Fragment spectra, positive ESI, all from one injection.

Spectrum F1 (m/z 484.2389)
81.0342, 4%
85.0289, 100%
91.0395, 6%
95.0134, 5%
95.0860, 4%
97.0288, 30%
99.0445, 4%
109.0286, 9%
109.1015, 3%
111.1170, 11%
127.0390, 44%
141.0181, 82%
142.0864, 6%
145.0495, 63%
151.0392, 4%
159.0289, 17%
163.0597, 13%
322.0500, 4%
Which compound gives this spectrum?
Likely formula C20H34O12 ([M+NH4]+, ion C20H38NO12+). Confidence 0.99. RT 214 s.
Peaks: m/z 163.0597 C6H11O5+ | m/z 159.0289 C6H7O5+ | m/z 145.0495 C6H9O4+ | m/z 141.0181 C6H5O4+ | m/z 127.0390 C6H7O3+ | m/z 111.1170 C8H15+ | m/z 109.0286 C6H5O2+ | m/z 97.0288 C5H5O2+ | m/z 95.0860 C7H11+ | m/z 95.0134 C5H3O2+ | m/z 91.0395 C3H7O3+ | m/z 85.0289 C4H5O2+

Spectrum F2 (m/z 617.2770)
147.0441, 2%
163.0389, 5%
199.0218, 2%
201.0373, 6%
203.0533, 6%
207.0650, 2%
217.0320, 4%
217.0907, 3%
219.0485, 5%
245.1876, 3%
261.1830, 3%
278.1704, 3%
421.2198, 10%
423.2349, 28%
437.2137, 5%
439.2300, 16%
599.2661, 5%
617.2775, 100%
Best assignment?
Likely formula C27H46O14 ([M+Na]+, ion C27H46NaO14+). Confidence 0.94. RT 218 s.
Peaks: m/z 617.2775 C27H46NaO14+ precursor | m/z 599.2661 C27H44NaO13+ (H2O lost) | m/z 439.2300 C21H36NaO8+ (C6H10O6 lost) | m/z 437.2137 C21H34NaO8+ (C6H12O6 lost) | m/z 423.2349 C21H36NaO7+ (C6H10O7 lost) | m/z 421.2198 C21H34NaO7+ (C6H12O7 lost) | m/z 261.1830 C15H26NaO2+ | m/z 245.1876 C15H26NaO+ | m/z 219.0485 C6H12NaO7+ | m/z 217.0320 C6H10NaO7+ | m/z 207.0650 C11H11O4+ | m/z 203.0533 C6H12NaO6+ | m/z 201.0373 C6H10NaO6+ | m/z 199.0218 C6H8NaO6+ | m/z 163.0389 C9H7O3+ | m/z 147.0441 C9H7O2+

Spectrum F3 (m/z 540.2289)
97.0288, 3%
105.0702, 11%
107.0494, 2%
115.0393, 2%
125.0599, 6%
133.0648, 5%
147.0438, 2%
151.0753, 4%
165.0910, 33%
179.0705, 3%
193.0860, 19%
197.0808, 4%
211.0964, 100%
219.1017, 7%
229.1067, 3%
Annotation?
Likely formula C22H34O14 ([M+NH4]+, ion C22H38NO14+). Confidence 1.00. RT 192 s.
Peaks: m/z 219.1017 C13H15O3+ | m/z 211.0964 C11H15O4+ | m/z 193.0860 C11H13O3+ | m/z 165.0910 C10H13O2+ | m/z 133.0648 C9H9O+ | m/z 125.0599 C7H9O2+ | m/z 105.0702 C8H9+

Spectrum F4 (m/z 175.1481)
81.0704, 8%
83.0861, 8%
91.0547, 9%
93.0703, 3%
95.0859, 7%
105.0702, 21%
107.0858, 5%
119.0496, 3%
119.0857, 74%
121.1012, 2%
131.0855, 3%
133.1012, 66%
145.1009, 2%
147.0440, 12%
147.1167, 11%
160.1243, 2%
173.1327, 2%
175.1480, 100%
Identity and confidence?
The ion is C13H19+. Possibly formed in the source. Confidence 1.00. RT 212 s.
Peaks: m/z 175.1480 C13H19+ precursor | m/z 147.1167 C11H15+ (C2H4 lost) | m/z 133.1012 C10H13+ (C3H6 lost) | m/z 119.0857 C9H11+ (C4H8 lost) | m/z 107.0858 C8H11+ (C5H8 lost) | m/z 105.0702 C8H9+ (C5H10 lost) | m/z 95.0859 C7H11+ (C6H8 lost) | m/z 93.0703 C7H9+ (C6H10 lost) | m/z 91.0547 C7H7+ (C6H12 lost) | m/z 83.0861 C6H11+ (C7H8 lost) | m/z 81.0704 C6H9+ (C7H10 lost)

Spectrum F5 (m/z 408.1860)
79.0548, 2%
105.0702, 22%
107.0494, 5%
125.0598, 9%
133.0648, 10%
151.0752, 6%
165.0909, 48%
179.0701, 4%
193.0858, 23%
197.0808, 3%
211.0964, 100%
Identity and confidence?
Likely formula C17H26O10 ([M+NH4]+, ion C17H30NO10+). Class: Prenol lipids. Confidence 1.00. RT 195 s.
Structure candidates for C17H26O10 [M+NH4]+, most likely first: Mussaenoside, COC(=O)C1=COC(OC2OC(CO)C(O)C(O)C2O)C2C1CCC2(C)O (0.13) | COC(=O)C1COC(OC2OC(CO)C(O)C(O)C2O)C2C(CO)=CCC12 (0.09) | none of these (0.78)
Peaks: m/z 211.0964 C11H15O4+ (C6H15NO6 lost) | m/z 193.0858 C11H13O3+ | m/z 165.0909 C10H13O2+ | m/z 151.0752 C9H11O2+ | m/z 133.0648 C9H9O+ | m/z 125.0598 C7H9O2+ | m/z 107.0494 C7H7O+ | m/z 105.0702 C8H9+

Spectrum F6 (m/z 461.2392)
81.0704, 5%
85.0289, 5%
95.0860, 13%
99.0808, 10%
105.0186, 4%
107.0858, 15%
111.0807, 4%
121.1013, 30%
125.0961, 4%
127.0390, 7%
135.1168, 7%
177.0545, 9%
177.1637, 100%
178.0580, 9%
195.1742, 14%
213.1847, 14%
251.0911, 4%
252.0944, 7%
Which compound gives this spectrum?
The ion is C22H37O10+. Confidence 1.00. RT 219 s.
Peaks: m/z 213.1847 C13H25O2+ | m/z 195.1742 C13H23O+ | m/z 177.1637 C13H21+ | m/z 177.0545 C10H9O3+ | m/z 135.1168 C10H15+ | m/z 127.0390 C6H7O3+ | m/z 125.0961 C8H13O+ | m/z 121.1013 C9H13+ | m/z 111.0807 C7H11O+ | m/z 107.0858 C8H11+ | m/z 105.0186 C3H5O4+ | m/z 99.0808 C6H11O+ | m/z 95.0860 C7H11+ | m/z 85.0289 C4H5O2+ | m/z 81.0704 C6H9+

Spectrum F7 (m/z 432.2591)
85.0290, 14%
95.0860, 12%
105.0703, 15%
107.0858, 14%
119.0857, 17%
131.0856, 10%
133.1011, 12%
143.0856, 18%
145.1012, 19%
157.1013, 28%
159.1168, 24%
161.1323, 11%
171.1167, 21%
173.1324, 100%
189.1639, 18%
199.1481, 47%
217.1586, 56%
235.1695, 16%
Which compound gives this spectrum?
Likely formula C21H34O8 ([M+NH4]+, ion C21H38NO8+). Class: Prenol lipids. Confidence 0.99. RT 207 s.
Peaks: m/z 235.1695 C15H23O2+ (C6H15NO6 lost) | m/z 217.1586 C15H21O+ | m/z 199.1481 C15H19+ | m/z 189.1639 C14H21+ | m/z 173.1324 C13H17+ | m/z 171.1167 C13H15+ | m/z 161.1323 C12H17+ | m/z 159.1168 C12H15+ | m/z 157.1013 C12H13+ | m/z 145.1012 C11H13+ | m/z 143.0856 C11H11+ | m/z 133.1011 C10H13+ | m/z 131.0856 C10H11+ | m/z 119.0857 C9H11+ | m/z 107.0858 C8H11+ | m/z 105.0703 C8H9+ | m/z 95.0860 C7H11+ | m/z 85.0290 C4H5O2+

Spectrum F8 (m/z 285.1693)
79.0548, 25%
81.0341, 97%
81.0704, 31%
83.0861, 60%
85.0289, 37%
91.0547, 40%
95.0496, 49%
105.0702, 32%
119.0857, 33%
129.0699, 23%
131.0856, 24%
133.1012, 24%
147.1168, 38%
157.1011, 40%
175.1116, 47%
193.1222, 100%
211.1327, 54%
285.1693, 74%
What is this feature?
The ion is C15H25O5+. Confidence 1.00. RT 199 s.
Peaks: m/z 285.1693 C15H25O5+ precursor | m/z 211.1327 C12H19O3+ (C3H6O2 lost) | m/z 193.1222 C12H17O2+ (C3H8O3 lost) | m/z 175.1116 C12H15O+ (C3H10O4 lost) | m/z 157.1011 C12H13+ (C3H12O5 lost) | m/z 147.1168 C11H15+ (C4H10O5 lost) | m/z 133.1012 C10H13+ (C5H12O5 lost) | m/z 131.0856 C10H11+ (C5H14O5 lost) | m/z 129.0699 C10H9+ (C5H16O5 lost) | m/z 119.0857 C9H11+ (C6H14O5 lost) | m/z 105.0702 C8H9+ (C7H16O5 lost) | m/z 95.0496 C6H7O+ (C9H18O4 lost) | m/z 91.0547 C7H7+ (C8H18O5 lost) | m/z 85.0289 C4H5O2+ | m/z 83.0861 C6H11+ | m/z 81.0704 C6H9+ | m/z 81.0341 C5H5O+ | m/z 79.0548 C6H7+

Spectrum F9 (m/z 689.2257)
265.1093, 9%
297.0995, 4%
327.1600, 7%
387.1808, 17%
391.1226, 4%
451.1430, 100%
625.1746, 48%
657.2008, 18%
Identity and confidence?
No confident match or formula. RT 211 s.

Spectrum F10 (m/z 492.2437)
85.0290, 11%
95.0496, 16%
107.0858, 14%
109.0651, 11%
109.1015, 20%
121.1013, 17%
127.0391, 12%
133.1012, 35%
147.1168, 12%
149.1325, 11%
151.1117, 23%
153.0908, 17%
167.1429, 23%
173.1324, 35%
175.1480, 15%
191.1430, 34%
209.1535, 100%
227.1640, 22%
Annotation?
Likely formula C22H34O11 ([M+NH4]+, ion C22H38NO11+). Confidence 0.96. RT 192 s.
Peaks: m/z 227.1640 C13H23O3+ | m/z 209.1535 C13H21O2+ | m/z 191.1430 C13H19O+ | m/z 175.1480 C13H19+ | m/z 173.1324 C13H17+ | m/z 167.1429 C11H19O+ | m/z 153.0908 C9H13O2+ | m/z 151.1117 C10H15O+ | m/z 149.1325 C11H17+ | m/z 147.1168 C11H15+ | m/z 133.1012 C10H13+ | m/z 127.0391 C6H7O3+ | m/z 121.1013 C9H13+ | m/z 109.1015 C8H13+ | m/z 109.0651 C7H9O+ | m/z 107.0858 C8H11+ | m/z 95.0496 C6H7O+ | m/z 85.0290 C4H5O2+

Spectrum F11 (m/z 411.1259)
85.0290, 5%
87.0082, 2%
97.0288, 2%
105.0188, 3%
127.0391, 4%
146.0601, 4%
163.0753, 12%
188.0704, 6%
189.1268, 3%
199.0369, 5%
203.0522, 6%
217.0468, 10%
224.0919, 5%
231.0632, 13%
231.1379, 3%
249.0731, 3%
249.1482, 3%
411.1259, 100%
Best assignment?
Likely formula C17H24O10 ([M+Na]+, ion C17H24NaO10+). Confidence 0.99. RT 193 s.
Structure candidates for C17H24O10 [M+Na]+, most likely first: COC(=O)C1=COC(OC2OC(CO)C(O)C(O)C2O)C2C(C)=CCC12O (in silico) (0.10) | Verbenalin, COC(=O)C1=COC(OC2OC(CO)C(O)C(O)C2O)C2C(C)CC(=O)C12 (0.10) | COC(=O)C1=COC(OC2OC(CO)C(O)C(O)C2O)C2C1C=CC2(C)O (0.06) | COCC1=CCC2C(C(=O)O)=COC(OC3OC(CO)C(O)C(O)C3O)C12 (0.05) | none of these (0.69)
Peaks: m/z 411.1259 C17H24NaO10+ precursor | m/z 249.1482 C15H21O3+ (C2H3NaO7 lost) | m/z 249.0731 C11H14NaO5+ (C6H10O5 lost) | m/z 231.1379 C15H19O2+ (C2H5NaO8 lost) | m/z 231.0632 C11H12NaO4+ (C6H12O6 lost) | m/z 217.0468 C10H10NaO4+ (C7H14O6 lost) | m/z 203.0522 C6H12NaO6+ | m/z 199.0369 C10H8NaO3+ | m/z 189.1268 C13H17O+ | m/z 163.0753 C10H11O2+ | m/z 127.0391 C6H7O3+ | m/z 105.0188 C3H5O4+ | m/z 97.0288 C5H5O2+ | m/z 87.0082 C3H3O3+ | m/z 85.0290 C4H5O2+

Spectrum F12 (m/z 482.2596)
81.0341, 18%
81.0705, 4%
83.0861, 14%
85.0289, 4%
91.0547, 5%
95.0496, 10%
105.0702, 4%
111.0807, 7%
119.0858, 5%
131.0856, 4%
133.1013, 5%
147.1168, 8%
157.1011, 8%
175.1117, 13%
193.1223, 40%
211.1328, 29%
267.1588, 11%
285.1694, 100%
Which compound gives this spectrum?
Likely formula C21H36O11 ([M+NH4]+, ion C21H40NO11+). Confidence 0.98. RT 200 s.
Peaks: m/z 285.1694 C15H25O5+ (C6H15NO6 lost) | m/z 211.1328 C12H19O3+ | m/z 193.1223 C12H17O2+ | m/z 175.1117 C12H15O+ | m/z 157.1011 C12H13+ | m/z 147.1168 C11H15+ | m/z 133.1013 C10H13+ | m/z 119.0858 C9H11+ | m/z 111.0807 C7H11O+ | m/z 105.0702 C8H9+ | m/z 95.0496 C6H7O+ | m/z 91.0547 C7H7+ | m/z 83.0861 C6H11+ | m/z 81.0341 C5H5O+

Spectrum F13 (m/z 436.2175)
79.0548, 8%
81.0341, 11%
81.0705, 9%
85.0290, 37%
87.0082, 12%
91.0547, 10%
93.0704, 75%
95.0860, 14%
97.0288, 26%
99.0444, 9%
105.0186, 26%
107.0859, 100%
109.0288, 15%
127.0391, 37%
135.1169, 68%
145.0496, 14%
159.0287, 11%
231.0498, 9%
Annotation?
Likely formula C19H30O10 ([M+NH4]+, ion C19H34NO10+). Confidence 0.99. RT 210 s.
Structure candidates for C19H30O10 [M+NH4]+, most likely first: CC(C)C1=CC(OC2OC(COC(=O)CC(=O)O)C(O)C(O)C2O)C(C)(O)CC1 (0.11) | CC(C)C1=C(OC2OC(COC(=O)CC(=O)O)C(O)C(O)C2O)CC(C)(O)CC1 (0.04) | none of these (0.85)
Peaks: m/z 231.0498 C9H11O7+ | m/z 159.0287 C6H7O5+ | m/z 145.0496 C6H9O4+ | m/z 135.1169 C10H15+ | m/z 127.0391 C6H7O3+ | m/z 109.0288 C6H5O2+ | m/z 107.0859 C8H11+ | m/z 105.0186 C3H5O4+ | m/z 99.0444 C5H7O2+ | m/z 97.0288 C5H5O2+ | m/z 95.0860 C7H11+ | m/z 93.0704 C7H9+ | m/z 91.0547 C7H7+ | m/z 87.0082 C3H3O3+ | m/z 85.0290 C4H5O2+ | m/z 81.0705 C6H9+ | m/z 81.0341 C5H5O+ | m/z 79.0548 C6H7+

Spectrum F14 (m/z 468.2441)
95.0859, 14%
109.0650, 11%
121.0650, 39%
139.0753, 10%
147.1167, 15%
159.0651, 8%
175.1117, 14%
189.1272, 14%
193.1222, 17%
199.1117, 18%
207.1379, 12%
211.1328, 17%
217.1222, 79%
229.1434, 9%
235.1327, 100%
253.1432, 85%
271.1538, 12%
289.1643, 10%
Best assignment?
Likely formula C20H34O11 ([M+NH4]+, ion C20H38NO11+). Confidence 0.99. RT 200 s.
Peaks: m/z 289.1643 C14H25O6+ (C6H13NO5 lost) | m/z 271.1538 C14H23O5+ (C6H15NO6 lost) | m/z 253.1432 C14H21O4+ | m/z 235.1327 C14H19O3+ | m/z 229.1434 C12H21O4+ | m/z 217.1222 C14H17O2+ | m/z 211.1328 C12H19O3+ | m/z 207.1379 C13H19O2+ | m/z 199.1117 C14H15O+ | m/z 193.1222 C12H17O2+ | m/z 189.1272 C13H17O+ | m/z 175.1117 C12H15O+ | m/z 159.0651 C7H11O4+ | m/z 147.1167 C11H15+ | m/z 139.0753 C8H11O2+ | m/z 121.0650 C8H9O+ | m/z 109.0650 C7H9O+ | m/z 95.0859 C7H11+

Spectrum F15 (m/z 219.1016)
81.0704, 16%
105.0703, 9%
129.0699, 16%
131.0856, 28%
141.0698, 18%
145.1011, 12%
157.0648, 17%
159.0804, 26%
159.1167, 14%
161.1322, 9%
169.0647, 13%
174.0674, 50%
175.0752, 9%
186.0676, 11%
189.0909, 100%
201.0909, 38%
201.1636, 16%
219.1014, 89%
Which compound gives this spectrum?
The ion is C13H15O3+. Confidence 1.00. RT 205 s.
Peaks: m/z 219.1014 C13H15O3+ precursor | m/z 201.0909 C13H13O2+ (H2O lost) | m/z 189.0909 C12H13O2+ (CH2O lost) | m/z 186.0676 C12H10O2+• | m/z 175.0752 C11H11O2+ (C2H4O lost) | m/z 174.0674 C11H10O2+• | m/z 169.0647 C12H9O+ (CH6O2 lost) | m/z 159.0804 C11H11O+ (C2H4O2 lost) | m/z 157.0648 C11H9O+ (C2H6O2 lost) | m/z 145.1011 C11H13+ (C2H2O3 lost) | m/z 141.0698 C11H9+ (C2H6O3 lost) | m/z 131.0856 C10H11+ (C3H4O3 lost) | m/z 129.0699 C10H9+ (C3H6O3 lost) | m/z 105.0703 C8H9+ (C5H6O3 lost) | m/z 81.0704 C6H9+ (C7H6O3 lost)

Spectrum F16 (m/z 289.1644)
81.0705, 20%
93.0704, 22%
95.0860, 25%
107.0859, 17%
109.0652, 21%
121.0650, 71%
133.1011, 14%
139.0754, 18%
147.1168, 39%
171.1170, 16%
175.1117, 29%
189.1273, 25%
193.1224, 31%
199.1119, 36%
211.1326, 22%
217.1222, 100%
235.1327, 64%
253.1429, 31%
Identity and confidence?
Likely formula C14H24O6 ([M+H]+, ion C14H25O6+). Confidence 0.99. RT 200 s.
Structure candidates for C14H24O6 [M+H]+, most likely first: 3,10-dihydroxy-4,9-dimethyldodec-6-enedioic acid, CC(CC=CCC(C)C(O)CC(=O)O)C(O)CC(=O)O (0.30) | none of these (0.70)
Peaks: m/z 253.1429 C14H21O4+ (2 H2O lost) | m/z 235.1327 C14H19O3+ (3 H2O lost) | m/z 217.1222 C14H17O2+ (H8O4 lost) | m/z 211.1326 C12H19O3+ (C2H6O3 lost) | m/z 199.1119 C14H15O+ (H10O5 lost) | m/z 193.1224 C12H17O2+ (C2H8O4 lost) | m/z 189.1273 C13H17O+ (CH8O5 lost) | m/z 175.1117 C12H15O+ (C2H10O5 lost) | m/z 171.1170 C13H15+ (CH10O6 lost) | m/z 147.1168 C11H15+ (C3H10O6 lost) | m/z 139.0754 C8H11O2+ (C6H14O4 lost) | m/z 133.1011 C10H13+ (C4H12O6 lost) | m/z 121.0650 C8H9O+ (C6H16O5 lost) | m/z 109.0652 C7H9O+ (C7H16O5 lost) | m/z 107.0859 C8H11+ (C6H14O6 lost) | m/z 95.0860 C7H11+ (C7H14O6 lost) | m/z 93.0704 C7H9+ (C7H16O6 lost) | m/z 81.0705 C6H9+

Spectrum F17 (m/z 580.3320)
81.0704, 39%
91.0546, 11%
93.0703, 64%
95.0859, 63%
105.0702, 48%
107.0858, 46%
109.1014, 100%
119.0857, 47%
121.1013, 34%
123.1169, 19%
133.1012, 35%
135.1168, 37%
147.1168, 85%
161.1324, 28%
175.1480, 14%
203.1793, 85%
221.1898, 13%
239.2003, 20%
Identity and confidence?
Likely formula C27H46O12 ([M+NH4]+, ion C27H50NO12+). Confidence 0.99. RT 217 s.
Peaks: m/z 239.2003 C15H27O2+ | m/z 221.1898 C15H25O+ | m/z 203.1793 C15H23+ | m/z 175.1480 C13H19+ | m/z 161.1324 C12H17+ | m/z 147.1168 C11H15+ | m/z 135.1168 C10H15+ | m/z 133.1012 C10H13+ | m/z 123.1169 C9H15+ | m/z 121.1013 C9H13+ | m/z 119.0857 C9H11+ | m/z 109.1014 C8H13+ | m/z 107.0858 C8H11+ | m/z 105.0702 C8H9+ | m/z 95.0859 C7H11+ | m/z 93.0703 C7H9+ | m/z 91.0546 C7H7+ | m/z 81.0704 C6H9+

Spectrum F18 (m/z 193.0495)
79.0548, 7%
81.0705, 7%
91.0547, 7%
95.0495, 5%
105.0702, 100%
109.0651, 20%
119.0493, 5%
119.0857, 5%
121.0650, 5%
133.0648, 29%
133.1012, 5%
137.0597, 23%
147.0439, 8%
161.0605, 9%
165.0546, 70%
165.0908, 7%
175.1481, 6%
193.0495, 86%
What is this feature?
The ion is C10H9O4+. Possibly formed in the source. Confidence 1.00. RT 193 s.
Peaks: m/z 193.0495 C10H9O4+ precursor | m/z 165.0546 C9H9O3+ (CO lost) | m/z 147.0439 C9H7O2+ (CH2O2 lost) | m/z 137.0597 C8H9O2+ (C2O2 lost) | m/z 121.0650 C8H9O+ (C2O3 lost) | m/z 119.0493 C8H7O+ (C2H2O3 lost) | m/z 109.0651 C7H9O+ (C3O3 lost) | m/z 105.0702 C8H9+ (C2O4 lost) | m/z 95.0495 C6H7O+ (C4H2O3 lost) | m/z 91.0547 C7H7+ (C3H2O4 lost) | m/z 79.0548 C6H7+ (C4H2O4 lost)

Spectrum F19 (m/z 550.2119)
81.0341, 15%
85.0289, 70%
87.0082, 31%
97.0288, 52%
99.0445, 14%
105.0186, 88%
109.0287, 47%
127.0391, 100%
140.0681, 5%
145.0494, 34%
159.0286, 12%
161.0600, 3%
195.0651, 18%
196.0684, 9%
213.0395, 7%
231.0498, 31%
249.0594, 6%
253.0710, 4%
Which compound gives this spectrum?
Likely formula C23H32O14 ([M+NH4]+, ion C23H36NO14+). Confidence 0.98. RT 195 s.
Peaks: m/z 231.0498 C9H11O7+ | m/z 213.0395 C9H9O6+ | m/z 195.0651 C10H11O4+ | m/z 159.0286 C6H7O5+ | m/z 145.0494 C6H9O4+ | m/z 127.0391 C6H7O3+ | m/z 109.0287 C6H5O2+ | m/z 105.0186 C3H5O4+ | m/z 99.0445 C5H7O2+ | m/z 97.0288 C5H5O2+ | m/z 87.0082 C3H3O3+ | m/z 85.0289 C4H5O2+ | m/z 81.0341 C5H5O+

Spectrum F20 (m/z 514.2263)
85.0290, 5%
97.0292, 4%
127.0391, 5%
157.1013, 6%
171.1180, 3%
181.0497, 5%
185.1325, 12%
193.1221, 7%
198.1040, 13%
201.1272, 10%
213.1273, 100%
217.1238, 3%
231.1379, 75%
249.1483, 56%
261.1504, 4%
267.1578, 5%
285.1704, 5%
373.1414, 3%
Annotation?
Likely formula C24H32O11 ([M+NH4]+, ion C24H36NO11+). Confidence 0.97. RT 207 s.
Peaks: m/z 285.1704 C15H25O5+ | m/z 249.1483 C15H21O3+ | m/z 231.1379 C15H19O2+ | m/z 213.1273 C15H17O+ | m/z 201.1272 C14H17O+ | m/z 198.1040 C14H14O+• | m/z 193.1221 C12H17O2+ | m/z 185.1325 C14H17+ | m/z 181.0497 C9H9O4+ | m/z 157.1013 C12H13+ | m/z 127.0391 C6H7O3+ | m/z 85.0290 C4H5O2+

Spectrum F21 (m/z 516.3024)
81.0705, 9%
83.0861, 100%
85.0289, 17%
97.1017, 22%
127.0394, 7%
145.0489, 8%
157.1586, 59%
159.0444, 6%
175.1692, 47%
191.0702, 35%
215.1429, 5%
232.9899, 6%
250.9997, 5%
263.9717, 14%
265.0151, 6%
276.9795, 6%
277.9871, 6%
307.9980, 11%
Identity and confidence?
Likely formula C22H42O12 ([M+NH4]+, ion C22H46NO12+). Confidence 0.94. RT 197 s.
Peaks: m/z 215.1429 C15H19O+ | m/z 191.0702 C11H11O3+ | m/z 175.1692 C10H23O2+ | m/z 159.0444 C10H7O2+ | m/z 157.1586 C10H21O+ | m/z 145.0489 C6H9O4+ | m/z 127.0394 C6H7O3+ | m/z 97.1017 C7H13+ | m/z 85.0289 C4H5O2+ | m/z 83.0861 C6H11+ | m/z 81.0705 C6H9+

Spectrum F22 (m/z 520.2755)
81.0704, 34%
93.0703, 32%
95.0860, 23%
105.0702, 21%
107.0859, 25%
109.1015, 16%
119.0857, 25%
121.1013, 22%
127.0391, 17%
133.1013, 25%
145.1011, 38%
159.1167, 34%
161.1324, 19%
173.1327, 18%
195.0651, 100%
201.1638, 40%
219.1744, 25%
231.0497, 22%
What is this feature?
Likely formula C24H38O11 ([M+NH4]+, ion C24H42NO11+). Confidence 0.96. RT 218 s.
Peaks: m/z 231.0497 C9H11O7+ | m/z 219.1744 C15H23O+ | m/z 201.1638 C15H21+ | m/z 195.0651 C10H11O4+ | m/z 173.1327 C13H17+ | m/z 161.1324 C12H17+ | m/z 159.1167 C12H15+ | m/z 145.1011 C11H13+ | m/z 133.1013 C10H13+ | m/z 127.0391 C6H7O3+ | m/z 121.1013 C9H13+ | m/z 119.0857 C9H11+ | m/z 109.1015 C8H13+ | m/z 107.0859 C8H11+ | m/z 105.0702 C8H9+ | m/z 95.0860 C7H11+ | m/z 93.0703 C7H9+ | m/z 81.0704 C6H9+

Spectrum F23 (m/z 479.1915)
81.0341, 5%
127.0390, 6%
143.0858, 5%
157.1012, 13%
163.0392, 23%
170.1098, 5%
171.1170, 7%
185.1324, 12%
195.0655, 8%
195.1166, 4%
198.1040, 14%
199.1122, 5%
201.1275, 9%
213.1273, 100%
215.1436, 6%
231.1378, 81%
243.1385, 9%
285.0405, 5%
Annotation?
The ion is C24H31O10+. Confidence 0.91. RT 206 s.
Peaks: m/z 243.1385 C16H19O2+ | m/z 231.1378 C15H19O2+ | m/z 215.1436 C15H19O+ | m/z 213.1273 C15H17O+ | m/z 201.1275 C14H17O+ | m/z 199.1122 C14H15O+ | m/z 198.1040 C14H14O+• | m/z 195.0655 C10H11O4+ | m/z 185.1324 C14H17+ | m/z 171.1170 C13H15+ | m/z 163.0392 C9H7O3+ | m/z 157.1012 C12H13+ | m/z 143.0858 C11H11+ | m/z 127.0390 C6H7O3+ | m/z 81.0341 C5H5O+

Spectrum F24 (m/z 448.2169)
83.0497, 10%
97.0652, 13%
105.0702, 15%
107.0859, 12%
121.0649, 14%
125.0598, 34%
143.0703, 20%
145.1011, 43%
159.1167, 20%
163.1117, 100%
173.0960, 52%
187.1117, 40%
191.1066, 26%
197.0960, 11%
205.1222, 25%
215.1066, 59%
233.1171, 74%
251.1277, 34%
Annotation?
Likely formula C20H30O10 ([M+NH4]+, ion C20H34NO10+). Confidence 0.99. RT 213 s.
Structure candidates for C20H30O10 [M+NH4]+, most likely first: CC(C=CC(=O)O)=CC=CCC(OC1OC(CO)C(O)C(O)C1O)C(C)CC(=O)O (0.41) | none of these (0.59)
Peaks: m/z 251.1277 C14H19O4+ (C6H15NO6 lost) | m/z 233.1171 C14H17O3+ | m/z 215.1066 C14H15O2+ | m/z 205.1222 C13H17O2+ | m/z 197.0960 C14H13O+ | m/z 191.1066 C12H15O2+ | m/z 187.1117 C13H15O+ | m/z 173.0960 C12H13O+ | m/z 163.1117 C11H15O+ | m/z 159.1167 C12H15+ | m/z 145.1011 C11H13+ | m/z 143.0703 C7H11O3+ | m/z 125.0598 C7H9O2+ | m/z 121.0649 C8H9O+ | m/z 107.0859 C8H11+ | m/z 105.0702 C8H9+ | m/z 97.0652 C6H9O+ | m/z 83.0497 C5H7O+

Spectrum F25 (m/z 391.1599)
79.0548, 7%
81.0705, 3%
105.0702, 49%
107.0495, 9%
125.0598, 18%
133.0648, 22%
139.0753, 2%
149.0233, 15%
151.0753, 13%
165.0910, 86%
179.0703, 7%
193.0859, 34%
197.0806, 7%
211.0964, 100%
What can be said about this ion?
Likely formula C17H26O10 ([M+H]+, ion C17H27O10+). Confidence 0.98. RT 195 s.
Structure candidates for C17H26O10 [M+H]+, most likely first: Mussaenoside, COC(=O)C1=COC(OC2OC(CO)C(O)C(O)C2O)C2C1CCC2(C)O (0.17) | COC(=O)C1COC(OC2OC(CO)C(O)C(O)C2O)C2C(CO)=CCC12 (0.08) | COC(=O)C1COC(=O)C2C(C)CC(OC3OC(CO)C(O)C(O)C3O)C12 (0.05) | COC(=O)C1=COC(OCC2OC(O)C(O)C(O)C2O)C2C1CCC2(C)O (0.05) | none of these (0.65)
Peaks: m/z 211.0964 C11H15O4+ (C6H12O6 lost) | m/z 197.0806 C10H13O4+ (C7H14O6 lost) | m/z 193.0859 C11H13O3+ (C6H14O7 lost) | m/z 179.0703 C10H11O3+ | m/z 165.0910 C10H13O2+ | m/z 151.0753 C9H11O2+ | m/z 149.0233 C8H5O3+ | m/z 133.0648 C9H9O+ | m/z 125.0598 C7H9O2+ | m/z 107.0495 C7H7O+ | m/z 105.0702 C8H9+ | m/z 79.0548 C6H7+

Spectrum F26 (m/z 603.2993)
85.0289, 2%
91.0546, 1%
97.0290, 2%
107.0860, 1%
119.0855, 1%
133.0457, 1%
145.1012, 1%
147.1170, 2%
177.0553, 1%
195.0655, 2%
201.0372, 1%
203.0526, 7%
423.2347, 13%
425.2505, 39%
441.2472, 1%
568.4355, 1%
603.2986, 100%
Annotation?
Likely formula C27H48O13 ([M+Na]+, ion C27H48NaO13+). Confidence 0.96. RT 204 s.
Structure candidates for C27H48O13 [M+Na]+, most likely first: C=CC(C)(CCC=C(C)CCC(OC1OC(CO)C(O)C(O)C1O)C(C)(C)O)OC1OC(CO)C(O)C(O)C1O (in silico) (0.13) | C=CC(C)(CCC=C(C)CCC(O)C(C)(C)OC1OC(CO)C(O)C(O)C1O)OC1OC(CO)C(O)C(O)C1O (in silico) (0.05) | none of these (0.82)
Peaks: m/z 603.2986 C27H48NaO13+ precursor | m/z 425.2505 C21H38NaO7+ (C6H10O6 lost) | m/z 423.2347 C21H36NaO7+ (C6H12O6 lost) | m/z 203.0526 C6H12NaO6+ | m/z 195.0655 C10H11O4+ | m/z 97.0290 C5H5O2+ | m/z 85.0289 C4H5O2+

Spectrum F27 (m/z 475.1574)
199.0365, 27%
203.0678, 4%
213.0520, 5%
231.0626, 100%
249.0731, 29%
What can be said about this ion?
The ion is C22H28NaO10+. Confidence 0.98. RT 198 s.
Structure candidates for C11H14O5 [2M+Na]+, most likely first: Genipin, COC(=O)C1=COC(O)C2C(CO)=CCC12 (0.30) | none of these (0.70)
Peaks: m/z 249.0731 C11H14NaO5+ | m/z 231.0626 C11H12NaO4+ | m/z 213.0520 C11H10NaO3+ | m/z 199.0365 C10H8NaO3+

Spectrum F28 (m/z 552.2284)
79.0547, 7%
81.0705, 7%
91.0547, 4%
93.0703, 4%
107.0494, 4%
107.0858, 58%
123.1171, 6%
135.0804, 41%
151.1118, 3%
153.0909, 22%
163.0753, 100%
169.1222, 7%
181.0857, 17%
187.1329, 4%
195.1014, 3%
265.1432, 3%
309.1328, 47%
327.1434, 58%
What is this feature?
Likely formula C23H34O14 ([M+NH4]+, ion C23H38NO14+). Confidence 0.83. RT 220 s.
Peaks: m/z 327.1434 C16H23O7+ | m/z 309.1328 C16H21O6+ | m/z 187.1329 C10H19O3+ | m/z 181.0857 C10H13O3+ | m/z 169.1222 C10H17O2+ | m/z 163.0753 C10H11O2+ | m/z 153.0909 C9H13O2+ | m/z 135.0804 C9H11O+ | m/z 123.1171 C9H15+ | m/z 107.0858 C8H11+ | m/z 107.0494 C7H7O+ | m/z 81.0705 C6H9+ | m/z 79.0547 C6H7+

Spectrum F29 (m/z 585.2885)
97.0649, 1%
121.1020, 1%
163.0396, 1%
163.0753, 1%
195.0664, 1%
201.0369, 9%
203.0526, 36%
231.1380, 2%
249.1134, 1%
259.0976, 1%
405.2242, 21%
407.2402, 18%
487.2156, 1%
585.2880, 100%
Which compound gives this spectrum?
Likely formula C27H46O12 ([M+Na]+, ion C27H46NaO12+). Confidence 0.98. RT 218 s.
Peaks: m/z 585.2880 C27H46NaO12+ precursor | m/z 407.2402 C21H36NaO6+ (C6H10O6 lost) | m/z 405.2242 C21H34NaO6+ (C6H12O6 lost) | m/z 231.1380 C15H19O2+ | m/z 203.0526 C6H12NaO6+ | m/z 201.0369 C6H10NaO6+

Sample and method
Sample origin: Stachytarpheta cayennensis
Mass spectrometer: Q Exactive
Material: plant
Method: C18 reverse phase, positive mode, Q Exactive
Latitude and longitude as deposited: 21.63 N, 158.04 W
Extract: methanol-water (4:1)
Title: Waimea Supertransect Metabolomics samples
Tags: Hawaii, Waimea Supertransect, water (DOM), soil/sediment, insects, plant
